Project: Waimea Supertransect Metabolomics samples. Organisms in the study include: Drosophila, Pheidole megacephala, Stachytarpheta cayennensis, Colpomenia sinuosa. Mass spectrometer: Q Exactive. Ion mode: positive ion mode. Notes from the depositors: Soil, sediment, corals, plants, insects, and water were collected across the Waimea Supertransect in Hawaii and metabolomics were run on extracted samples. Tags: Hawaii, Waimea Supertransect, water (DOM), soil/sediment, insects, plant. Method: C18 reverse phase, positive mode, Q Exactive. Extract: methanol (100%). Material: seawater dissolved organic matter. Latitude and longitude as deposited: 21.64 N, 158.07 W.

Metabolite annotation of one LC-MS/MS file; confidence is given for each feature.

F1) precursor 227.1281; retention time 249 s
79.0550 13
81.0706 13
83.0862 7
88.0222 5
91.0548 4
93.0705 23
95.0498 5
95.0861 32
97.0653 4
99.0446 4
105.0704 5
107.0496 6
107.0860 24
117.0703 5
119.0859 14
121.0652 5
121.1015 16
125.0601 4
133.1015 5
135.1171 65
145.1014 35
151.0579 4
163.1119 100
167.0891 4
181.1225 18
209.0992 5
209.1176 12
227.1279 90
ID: Likely formula C12H18O4 ([M+H]+, ion C12H19O4+). (p = 0.90).
Peak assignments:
  79.0550 C6H7+
  81.0706 C6H9+
  83.0862 C6H11+
  91.0548 C7H7+
  93.0705 C7H9+
  95.0498 C6H7O+
  95.0861 C7H11+
  99.0446 C5H7O2+
  105.0704 C8H9+
  107.0496 C7H7O+
  107.0860 C8H11+
  117.0703 C9H9+
  119.0859 C9H11+
  121.0652 C8H9O+
  121.1015 C9H13+
  133.1015 C10H13+ (loss of C2H6O4)
  135.1171 C10H15+ (loss of C2H4O4)
  145.1014 C11H13+ (loss of CH6O4)
  163.1119 C11H15O+ (loss of CH2O2 + H2O)
  181.1225 C11H17O2+ (loss of CH2O2)
  209.1176 C12H17O3+ (loss of H2O)
  227.1279 C12H19O4+ (precursor)

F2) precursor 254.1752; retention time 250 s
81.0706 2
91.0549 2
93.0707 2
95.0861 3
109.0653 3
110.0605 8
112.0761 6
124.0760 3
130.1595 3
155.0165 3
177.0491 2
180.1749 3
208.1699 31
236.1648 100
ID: Likely formula C14H23NO3 ([M+H]+, ion C14H24NO3+). (p = 0.84).
Peak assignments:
  110.0605 C6H8NO+
  112.0761 C6H10NO+
  208.1699 C13H22NO+ (loss of CH2O2)
  236.1648 C14H22NO2+ (loss of H2O)

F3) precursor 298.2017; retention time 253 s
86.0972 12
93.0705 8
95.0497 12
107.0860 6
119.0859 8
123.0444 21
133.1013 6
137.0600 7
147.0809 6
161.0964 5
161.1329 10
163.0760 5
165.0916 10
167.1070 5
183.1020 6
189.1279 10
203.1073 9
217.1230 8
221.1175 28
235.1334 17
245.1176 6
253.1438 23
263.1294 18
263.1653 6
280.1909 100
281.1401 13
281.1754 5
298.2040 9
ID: Ion formula C16H28NO4+; adduct and structure open. (p = 0.99).
Peak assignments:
  93.0705 C7H9+
  95.0497 C6H7O+
  107.0860 C8H11+
  119.0859 C9H11+
  123.0444 C7H7O2+
  133.1013 C10H13+
  137.0600 C8H9O2+
  147.0809 C10H11O+
  161.0964 C11H13O+
  161.1329 C12H17+
  163.0760 C10H11O2+
  165.0916 C10H13O2+
  167.1070 C10H15O2+
  183.1020 C10H15O3+
  189.1279 C13H17O+
  203.1073 C13H15O2+ (loss of C3H13NO2)
  217.1230 C14H17O2+ (loss of C2H11NO2)
  221.1175 C13H17O3+ (loss of C3H11NO)
  235.1334 C14H19O3+ (loss of C2H9NO)
  253.1438 C14H21O4+ (loss of C2H7N)
  263.1653 C16H23O3+ (loss of H2O + NH3)
  280.1909 C16H26NO3+ (loss of H2O)
  281.1754 C16H25O4+ (loss of NH3)
  298.2040 C16H28NO4+ (precursor)
